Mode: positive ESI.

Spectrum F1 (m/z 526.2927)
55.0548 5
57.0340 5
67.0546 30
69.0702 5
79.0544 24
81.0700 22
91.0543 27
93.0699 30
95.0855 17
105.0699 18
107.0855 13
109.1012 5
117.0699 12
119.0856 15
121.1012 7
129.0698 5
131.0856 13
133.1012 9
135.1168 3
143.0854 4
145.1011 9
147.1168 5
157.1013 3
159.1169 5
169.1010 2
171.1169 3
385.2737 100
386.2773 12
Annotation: Lipid: LPE 22:6 (C27H44NO7P, [M+H]+). Double-bond position and branching are not determined. Elutes at 358 s.
Assigned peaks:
- 385.2737 = C25H37O3+
- 159.1169 = C12H15+
- 147.1168 = C11H15+
- 145.1011 = C11H13+
- 143.0854 = C11H11+
- 133.1012 = C10H13+
- 131.0856 = C10H11+
- 129.0698 = C10H9+
- 121.1012 = C9H13+
- 119.0856 = C9H11+
- 117.0699 = C9H9+
- 109.1012 = C8H13+
- 107.0855 = C8H11+
- 105.0699 = C8H9+
- 95.0855 = C7H11+
- 93.0699 = C7H9+
- 91.0543 = C7H7+
- 81.0700 = C6H9+
- 79.0544 = C6H7+
- 69.0702 = C5H9+
- 67.0546 = C5H7+
- 57.0340 = C3H5O+
- 55.0548 = C4H7+

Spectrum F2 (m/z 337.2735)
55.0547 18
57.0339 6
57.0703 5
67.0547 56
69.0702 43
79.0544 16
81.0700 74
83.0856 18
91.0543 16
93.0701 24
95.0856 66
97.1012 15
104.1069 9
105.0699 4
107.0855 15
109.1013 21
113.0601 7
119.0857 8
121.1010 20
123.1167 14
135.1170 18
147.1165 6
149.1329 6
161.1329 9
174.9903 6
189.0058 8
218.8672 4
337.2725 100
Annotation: Composition C21H37O3+; not identified further. Confidence 1.00. Elutes at 362 s.
Assigned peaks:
- 337.2725 = C21H37O3+ precursor
- 161.1329 = C12H17+
- 149.1329 = C11H17+
- 147.1165 = C11H15+
- 135.1170 = C10H15+
- 123.1167 = C9H15+
- 121.1010 = C9H13+
- 119.0857 = C9H11+
- 113.0601 = C6H9O2+
- 109.1013 = C8H13+
- 107.0855 = C8H11+
- 105.0699 = C8H9+
- 97.1012 = C7H13+
- 95.0856 = C7H11+
- 93.0701 = C7H9+
- 91.0543 = C7H7+
- 83.0856 = C6H11+
- 81.0700 = C6H9+
- 79.0544 = C6H7+
- 69.0702 = C5H9+
- 67.0547 = C5H7+
- 57.0703 = C4H9+
- 57.0339 = C3H5O+
- 55.0547 = C4H7+

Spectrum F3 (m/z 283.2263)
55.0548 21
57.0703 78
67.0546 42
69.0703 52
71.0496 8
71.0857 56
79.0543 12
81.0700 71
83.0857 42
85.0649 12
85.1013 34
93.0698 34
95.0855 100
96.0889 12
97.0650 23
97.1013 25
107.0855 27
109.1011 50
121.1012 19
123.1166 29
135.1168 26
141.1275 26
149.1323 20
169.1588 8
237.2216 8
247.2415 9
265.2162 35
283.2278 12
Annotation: Composition C17H31O3+; not identified further. Confidence 0.99. Elutes at 374 s.
Assigned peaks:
- 283.2278 = C17H31O3+ precursor
- 265.2162 = C17H29O2+
- 237.2216 = C16H29O+
- 169.1588 = C11H21O+
- 149.1323 = C11H17+
- 141.1275 = C9H17O+
- 135.1168 = C10H15+
- 123.1166 = C9H15+
- 121.1012 = C9H13+
- 109.1011 = C8H13+
- 107.0855 = C8H11+
- 97.1013 = C7H13+
- 97.0650 = C6H9O+
- 95.0855 = C7H11+
- 93.0698 = C7H9+
- 85.1013 = C6H13+
- 85.0649 = C5H9O+
- 83.0857 = C6H11+
- 81.0700 = C6H9+
- 79.0543 = C6H7+
- 71.0857 = C5H11+
- 71.0496 = C4H7O+
- 69.0703 = C5H9+
- 67.0546 = C5H7+
- 57.0703 = C4H9+
- 55.0548 = C4H7+

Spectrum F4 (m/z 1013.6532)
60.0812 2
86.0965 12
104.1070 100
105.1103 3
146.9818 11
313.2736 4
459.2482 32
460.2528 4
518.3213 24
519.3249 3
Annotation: Composition C48H100N2NaO14P2+; not identified further. Confidence 0.99. Elutes at 376 s.
Assigned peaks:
- 518.3213 = C24H50NNaO7P+
- 146.9818 = C2H5NaO4P+
- 104.1070 = C5H14NO+
- 86.0965 = C5H12N+

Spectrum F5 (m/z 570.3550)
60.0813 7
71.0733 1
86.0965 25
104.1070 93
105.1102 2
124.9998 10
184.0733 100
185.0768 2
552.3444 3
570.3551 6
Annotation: LPC 22:5, C30H52NO7P, [M+H]+; lysophosphatidylcholine by its class-specific fragments. Elutes at 372 s.
Assigned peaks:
- 570.3551 = C30H53NO7P+ precursor
- 184.0733 = C5H15NO4P+
- 124.9998 = C2H6O4P+
- 104.1070 = C5H14NO+
- 86.0965 = C5H12N+
- 60.0813 = C3H10N+

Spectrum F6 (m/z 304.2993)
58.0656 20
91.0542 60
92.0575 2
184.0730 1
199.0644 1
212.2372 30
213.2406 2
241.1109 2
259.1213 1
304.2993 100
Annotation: [M]+ of C21H38N: Benzododecinium, CCCCCCCCCCCC[N+](C)(C)Cc1ccccc1, or an isomer much like it. Likely class: Benzene and substituted derivatives. Confidence 0.97. Elutes at 376 s.
Assigned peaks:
- 304.2993 = C21H38N+ precursor
- 212.2372 = C14H30N+
- 91.0542 = C7H7+
- 58.0656 = C3H8N+
Ranked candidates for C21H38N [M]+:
- Benzododecinium, CCCCCCCCCCCC[N+](C)(C)Cc1ccccc1 97%
- none of these 3%

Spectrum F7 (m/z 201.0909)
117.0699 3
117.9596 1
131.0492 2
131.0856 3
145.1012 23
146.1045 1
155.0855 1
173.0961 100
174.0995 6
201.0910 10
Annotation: Composition C13H13O2+; not identified further. Confidence 0.99. Elutes at 353 s.
Assigned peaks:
- 201.0910 = C13H13O2+ precursor
- 173.0961 = C12H13O+
- 145.1012 = C11H13+

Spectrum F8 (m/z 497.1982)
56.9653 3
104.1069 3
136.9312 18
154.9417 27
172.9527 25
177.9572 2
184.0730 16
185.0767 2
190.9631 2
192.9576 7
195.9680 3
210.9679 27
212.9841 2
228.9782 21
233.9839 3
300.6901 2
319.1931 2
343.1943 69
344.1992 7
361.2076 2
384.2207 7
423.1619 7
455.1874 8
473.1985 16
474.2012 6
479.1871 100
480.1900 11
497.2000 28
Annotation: Not annotated. Elutes at 363 s.

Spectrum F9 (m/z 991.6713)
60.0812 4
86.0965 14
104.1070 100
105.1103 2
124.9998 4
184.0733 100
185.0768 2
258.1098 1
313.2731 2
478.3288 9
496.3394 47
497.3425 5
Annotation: Composition C48H101N2O14P2+; not identified further. Likely class: Glycerophospholipids. Confidence 0.98. Elutes at 376 s.
Assigned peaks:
- 496.3394 = C24H51NO7P+
- 478.3288 = C24H49NO6P+
- 184.0733 = C5H15NO4P+
- 104.1070 = C5H14NO+
- 86.0965 = C5H12N+
- 60.0812 = C3H10N+

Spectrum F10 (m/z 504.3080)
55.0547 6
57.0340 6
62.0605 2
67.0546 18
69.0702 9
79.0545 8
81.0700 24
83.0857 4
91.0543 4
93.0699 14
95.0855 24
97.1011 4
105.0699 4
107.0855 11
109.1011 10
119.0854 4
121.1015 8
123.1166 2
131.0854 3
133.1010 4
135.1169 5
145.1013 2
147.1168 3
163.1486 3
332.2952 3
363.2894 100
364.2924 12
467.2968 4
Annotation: LPE 20:3, C25H46NO7P, [M+H]+; lysophosphatidylethanolamine by its class-specific fragments. Elutes at 369 s.
Assigned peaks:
- 363.2894 = C23H39O3+
- 135.1169 = C10H15+
- 121.1015 = C9H13+
- 109.1011 = C8H13+
- 107.0855 = C8H11+
- 95.0855 = C7H11+
- 93.0699 = C7H9+
- 83.0857 = C6H11+
- 81.0700 = C6H9+
- 79.0545 = C6H7+
- 69.0702 = C5H9+
- 67.0546 = C5H7+
- 57.0340 = C3H5O+
- 55.0547 = C4H7+

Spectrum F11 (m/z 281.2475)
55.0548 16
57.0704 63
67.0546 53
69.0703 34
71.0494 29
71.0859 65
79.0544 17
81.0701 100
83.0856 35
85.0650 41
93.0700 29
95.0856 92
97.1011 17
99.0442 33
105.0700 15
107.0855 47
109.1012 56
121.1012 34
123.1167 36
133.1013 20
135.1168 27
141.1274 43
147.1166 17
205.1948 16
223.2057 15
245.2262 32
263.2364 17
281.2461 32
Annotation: Composition C18H33O2+; not identified further. Likely class: Fatty Acyls. Confidence 1.00. Elutes at 377 s.
Assigned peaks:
- 281.2461 = C18H33O2+ precursor
- 263.2364 = C18H31O+
- 245.2262 = C18H29+
- 223.2057 = C15H27O+
- 205.1948 = C15H25+
- 147.1166 = C11H15+
- 141.1274 = C9H17O+
- 135.1168 = C10H15+
- 133.1013 = C10H13+
- 123.1167 = C9H15+
- 121.1012 = C9H13+
- 109.1012 = C8H13+
- 107.0855 = C8H11+
- 105.0700 = C8H9+
- 99.0442 = C5H7O2+
- 97.1011 = C7H13+
- 95.0856 = C7H11+
- 93.0700 = C7H9+
- 85.0650 = C5H9O+
- 83.0856 = C6H11+
- 81.0701 = C6H9+
- 79.0544 = C6H7+
- 71.0859 = C5H11+
- 71.0494 = C4H7O+
- 69.0703 = C5H9+
- 67.0546 = C5H7+
- 57.0704 = C4H9+
- 55.0548 = C4H7+

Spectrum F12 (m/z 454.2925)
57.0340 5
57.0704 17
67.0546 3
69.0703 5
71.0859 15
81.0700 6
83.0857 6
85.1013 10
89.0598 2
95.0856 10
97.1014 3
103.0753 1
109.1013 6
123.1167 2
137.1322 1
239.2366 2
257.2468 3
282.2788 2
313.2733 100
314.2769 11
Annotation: lysophosphatidylethanolamine; LPE 16:0; C21H44NO7P; [M+H]+. Elutes at 366 s.
Assigned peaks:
- 313.2733 = C19H37O3+
- 109.1013 = C8H13+
- 95.0856 = C7H11+
- 85.1013 = C6H13+
- 83.0857 = C6H11+
- 81.0700 = C6H9+
- 71.0859 = C5H11+
- 69.0703 = C5H9+
- 57.0704 = C4H9+
- 57.0340 = C3H5O+

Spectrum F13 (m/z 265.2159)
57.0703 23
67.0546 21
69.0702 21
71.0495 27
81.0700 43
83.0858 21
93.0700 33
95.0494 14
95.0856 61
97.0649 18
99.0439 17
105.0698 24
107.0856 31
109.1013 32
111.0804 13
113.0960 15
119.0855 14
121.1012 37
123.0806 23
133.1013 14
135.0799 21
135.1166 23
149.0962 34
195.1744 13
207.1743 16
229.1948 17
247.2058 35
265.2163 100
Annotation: Composition C17H29O2+; not identified further. Confidence 1.00. Elutes at 367 s.
Assigned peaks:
- 265.2163 = C17H29O2+ precursor
- 247.2058 = C17H27O+
- 229.1948 = C17H25+
- 207.1743 = C14H23O+
- 195.1744 = C13H23O+
- 149.0962 = C10H13O+
- 135.1166 = C10H15+
- 135.0799 = C9H11O+
- 133.1013 = C10H13+
- 123.0806 = C8H11O+
- 121.1012 = C9H13+
- 119.0855 = C9H11+
- 113.0960 = C7H13O+
- 111.0804 = C7H11O+
- 109.1013 = C8H13+
- 107.0856 = C8H11+
- 105.0698 = C8H9+
- 99.0439 = C5H7O2+
- 97.0649 = C6H9O+
- 95.0856 = C7H11+
- 95.0494 = C6H7O+
- 93.0700 = C7H9+
- 83.0858 = C6H11+
- 81.0700 = C6H9+
- 71.0495 = C4H7O+
- 69.0702 = C5H9+
- 67.0546 = C5H7+
- 57.0703 = C4H9+

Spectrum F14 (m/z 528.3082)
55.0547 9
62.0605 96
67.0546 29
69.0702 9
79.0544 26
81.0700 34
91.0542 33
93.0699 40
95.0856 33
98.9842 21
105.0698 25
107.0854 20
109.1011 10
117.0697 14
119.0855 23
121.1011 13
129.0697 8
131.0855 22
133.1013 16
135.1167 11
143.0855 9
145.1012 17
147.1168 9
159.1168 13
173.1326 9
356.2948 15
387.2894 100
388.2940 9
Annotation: [M+H]+ of LPE 22:5, C27H46NO7P (rule-based lipid annotation). Elutes at 370 s.
Assigned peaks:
- 387.2894 = C25H39O3+
- 356.2948 = C24H38NO+
- 173.1326 = C13H17+
- 159.1168 = C12H15+
- 147.1168 = C11H15+
- 145.1012 = C11H13+
- 143.0855 = C11H11+
- 135.1167 = C10H15+
- 133.1013 = C10H13+
- 131.0855 = C10H11+
- 129.0697 = C10H9+
- 121.1011 = C9H13+
- 119.0855 = C9H11+
- 117.0697 = C9H9+
- 109.1011 = C8H13+
- 107.0854 = C8H11+
- 105.0698 = C8H9+
- 98.9842 = H4O4P+
- 95.0856 = C7H11+
- 93.0699 = C7H9+
- 91.0542 = C7H7+
- 81.0700 = C6H9+
- 79.0544 = C6H7+
- 69.0702 = C5H9+
- 67.0546 = C5H7+
- 62.0605 = C2H8NO+
- 55.0547 = C4H7+

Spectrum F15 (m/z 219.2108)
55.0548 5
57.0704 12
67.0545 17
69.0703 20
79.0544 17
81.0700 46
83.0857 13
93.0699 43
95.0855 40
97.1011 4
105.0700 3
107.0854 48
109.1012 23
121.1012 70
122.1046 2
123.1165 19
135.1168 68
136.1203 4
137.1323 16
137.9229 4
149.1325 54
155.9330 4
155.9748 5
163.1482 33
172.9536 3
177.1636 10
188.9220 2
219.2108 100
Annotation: Composition C16H27+; not identified further. Confidence 1.00. Elutes at 369 s.
Assigned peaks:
- 219.2108 = C16H27+ precursor
- 177.1636 = C13H21+
- 163.1482 = C12H19+
- 149.1325 = C11H17+
- 137.1323 = C10H17+
- 135.1168 = C10H15+
- 123.1165 = C9H15+
- 121.1012 = C9H13+
- 109.1012 = C8H13+
- 107.0854 = C8H11+
- 97.1011 = C7H13+
- 95.0855 = C7H11+
- 93.0699 = C7H9+
- 83.0857 = C6H11+
- 81.0700 = C6H9+
- 79.0544 = C6H7+
- 69.0703 = C5H9+
- 67.0545 = C5H7+
- 57.0704 = C4H9+
- 55.0548 = C4H7+

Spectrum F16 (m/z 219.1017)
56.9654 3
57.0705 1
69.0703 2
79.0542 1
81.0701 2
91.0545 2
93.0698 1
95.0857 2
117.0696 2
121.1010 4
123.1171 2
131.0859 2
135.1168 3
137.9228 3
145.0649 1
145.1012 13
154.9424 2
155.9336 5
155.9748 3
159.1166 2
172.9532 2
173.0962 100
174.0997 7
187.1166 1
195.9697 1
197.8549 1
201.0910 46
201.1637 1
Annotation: Level 3: related to the [M+H]+ ion of 8,9-epoxy-14-oxo-germacra-1,10E,4,5Z,7,11-trienolide, C=C1C(=O)OC2C=C(C)CCC=C(C=O)C3OC3C12, with -C2H2O (-42.0106 Da). 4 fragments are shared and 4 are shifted. That gives C13H14O3 ([M+H]+). The scaffold is a hypothesis. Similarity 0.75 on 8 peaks. Elutes at 353 s.
Assigned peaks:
- 201.0910 = C13H13O2+
- 173.0962 = C12H13O+
- 145.1012 = C11H13+
- 131.0859 = C10H11+
- 117.0696 = C9H9+
- 93.0698 = C7H9+
- 81.0701 = C6H9+

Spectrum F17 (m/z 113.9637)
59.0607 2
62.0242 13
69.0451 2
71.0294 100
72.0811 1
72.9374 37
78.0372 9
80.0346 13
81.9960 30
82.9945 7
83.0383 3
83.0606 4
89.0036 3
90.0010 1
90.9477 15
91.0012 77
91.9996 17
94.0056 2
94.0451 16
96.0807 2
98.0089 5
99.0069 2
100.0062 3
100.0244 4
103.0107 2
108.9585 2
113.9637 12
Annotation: Unassigned. Elutes at 357 s.

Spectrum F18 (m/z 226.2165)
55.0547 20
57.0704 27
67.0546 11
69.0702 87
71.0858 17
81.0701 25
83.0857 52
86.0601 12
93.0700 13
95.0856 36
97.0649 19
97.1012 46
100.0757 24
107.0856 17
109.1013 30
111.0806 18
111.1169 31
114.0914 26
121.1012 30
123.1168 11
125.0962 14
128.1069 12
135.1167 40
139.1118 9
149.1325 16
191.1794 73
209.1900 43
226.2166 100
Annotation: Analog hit: FA 18:1 amide | [M+H]+ | delta -56.0626 | -C4H8. 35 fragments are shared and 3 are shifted. Ion C14H28NO+, neutral C14H27NO. Reads as C4H8 fewer (shorter chain). Elutes at 377 s.
Assigned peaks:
- 226.2166 = C14H28NO+ precursor
- 209.1900 = C14H25O+
- 191.1794 = C14H23+
- 149.1325 = C11H17+
- 139.1118 = C9H15O+
- 128.1069 = C7H14NO+
- 125.0962 = C8H13O+
- 123.1168 = C9H15+
- 121.1012 = C9H13+
- 114.0914 = C6H12NO+
- 111.1169 = C8H15+
- 111.0806 = C7H11O+
- 109.1013 = C8H13+
- 107.0856 = C8H11+
- 100.0757 = C5H10NO+
- 97.1012 = C7H13+
- 97.0649 = C6H9O+
- 95.0856 = C7H11+
- 93.0700 = C7H9+
- 86.0601 = C4H8NO+
- 83.0857 = C6H11+
- 81.0701 = C6H9+
- 71.0858 = C5H11+
- 69.0702 = C5H9+
- 67.0546 = C5H7+
- 57.0704 = C4H9+
- 55.0547 = C4H7+

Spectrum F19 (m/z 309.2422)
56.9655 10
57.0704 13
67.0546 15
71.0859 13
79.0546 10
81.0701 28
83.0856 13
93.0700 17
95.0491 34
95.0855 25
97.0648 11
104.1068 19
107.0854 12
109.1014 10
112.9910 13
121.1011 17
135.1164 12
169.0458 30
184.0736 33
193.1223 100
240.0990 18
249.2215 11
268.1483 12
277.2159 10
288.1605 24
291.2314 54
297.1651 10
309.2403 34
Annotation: Formula only (level 4): ion C19H33O3+; adduct uncertain. Elutes at 372 s.
Assigned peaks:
- 309.2403 = C19H33O3+ precursor
- 291.2314 = C19H31O2+
- 277.2159 = C18H29O2+
- 249.2215 = C17H29O+
- 193.1223 = C12H17O2+
- 135.1164 = C10H15+
- 121.1011 = C9H13+
- 109.1014 = C8H13+
- 107.0854 = C8H11+
- 97.0648 = C6H9O+
- 95.0855 = C7H11+
- 95.0491 = C6H7O+
- 93.0700 = C7H9+
- 83.0856 = C6H11+
- 81.0701 = C6H9+
- 79.0546 = C6H7+
- 71.0859 = C5H11+
- 67.0546 = C5H7+
- 57.0704 = C4H9+

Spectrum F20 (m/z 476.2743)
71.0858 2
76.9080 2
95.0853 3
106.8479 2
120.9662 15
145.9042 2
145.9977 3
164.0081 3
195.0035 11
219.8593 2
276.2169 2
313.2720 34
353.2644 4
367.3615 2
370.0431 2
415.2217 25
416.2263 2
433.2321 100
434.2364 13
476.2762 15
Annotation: [M+Na]+ of LPE 16:0, C21H44NO7P; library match, given at the level the spectrum supports. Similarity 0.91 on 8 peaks. Elutes at 373 s.
Assigned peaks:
- 476.2762 = C21H44NNaO7P+ precursor
- 433.2321 = C19H39NaO7P+
- 415.2217 = C19H37NaO6P+
- 195.0035 = C3H9NaO6P+
- 164.0081 = C2H8NNaO4P+
- 145.9977 = C2H6NNaO3P+

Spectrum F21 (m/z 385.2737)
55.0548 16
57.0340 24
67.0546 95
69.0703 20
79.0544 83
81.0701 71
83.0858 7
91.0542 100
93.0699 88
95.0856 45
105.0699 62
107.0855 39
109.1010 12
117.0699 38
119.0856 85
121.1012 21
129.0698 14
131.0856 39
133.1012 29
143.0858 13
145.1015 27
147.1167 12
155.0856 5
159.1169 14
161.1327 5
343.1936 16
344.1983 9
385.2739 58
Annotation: Composition C25H37O3+; not identified further. Confidence 0.99. Elutes at 358 s.
Assigned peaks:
- 385.2739 = C25H37O3+ precursor
- 161.1327 = C12H17+
- 159.1169 = C12H15+
- 155.0856 = C12H11+
- 147.1167 = C11H15+
- 145.1015 = C11H13+
- 143.0858 = C11H11+
- 133.1012 = C10H13+
- 131.0856 = C10H11+
- 129.0698 = C10H9+
- 121.1012 = C9H13+
- 119.0856 = C9H11+
- 117.0699 = C9H9+
- 109.1010 = C8H13+
- 107.0855 = C8H11+
- 105.0699 = C8H9+
- 95.0856 = C7H11+
- 93.0699 = C7H9+
- 91.0542 = C7H7+
- 83.0858 = C6H11+
- 81.0701 = C6H9+
- 79.0544 = C6H7+
- 69.0703 = C5H9+
- 67.0546 = C5H7+
- 57.0340 = C3H5O+
- 55.0548 = C4H7+

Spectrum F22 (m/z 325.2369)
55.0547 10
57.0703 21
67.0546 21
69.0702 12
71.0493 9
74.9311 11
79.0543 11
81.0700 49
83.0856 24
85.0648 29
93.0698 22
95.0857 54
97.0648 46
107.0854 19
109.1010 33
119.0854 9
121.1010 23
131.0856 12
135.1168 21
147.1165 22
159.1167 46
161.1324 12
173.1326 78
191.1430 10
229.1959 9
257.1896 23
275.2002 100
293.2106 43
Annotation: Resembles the [M+H-H2O]+ spectrum of FA 18:2;O3 (m/z 311.2217); the precursor differs by +CH2. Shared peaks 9, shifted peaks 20. Ion formula C19H33O4+. Treat the relationship as a lead only. Elutes at 372 s.
Assigned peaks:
- 293.2106 = C18H29O3+
- 275.2002 = C18H27O2+
- 257.1896 = C18H25O+
- 229.1959 = C17H25+
- 191.1430 = C13H19O+
- 173.1326 = C13H17+
- 161.1324 = C12H17+
- 159.1167 = C12H15+
- 147.1165 = C11H15+
- 135.1168 = C10H15+
- 131.0856 = C10H11+
- 121.1010 = C9H13+
- 119.0854 = C9H11+
- 109.1010 = C8H13+
- 107.0854 = C8H11+
- 97.0648 = C6H9O+
- 95.0857 = C7H11+
- 93.0698 = C7H9+
- 83.0856 = C6H11+
- 81.0700 = C6H9+
- 79.0543 = C6H7+
- 69.0702 = C5H9+
- 67.0546 = C5H7+
- 55.0547 = C4H7+

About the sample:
Organism: Mus musculus
MS platform: Q Exactive
Material: serum
Method: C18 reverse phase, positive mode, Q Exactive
Health: healthy
Treatment: control (no sleep deprivation)
Strain: C57BL/6N
Extract: methanol-water (4:1)
Project: ONR Primary - plasma
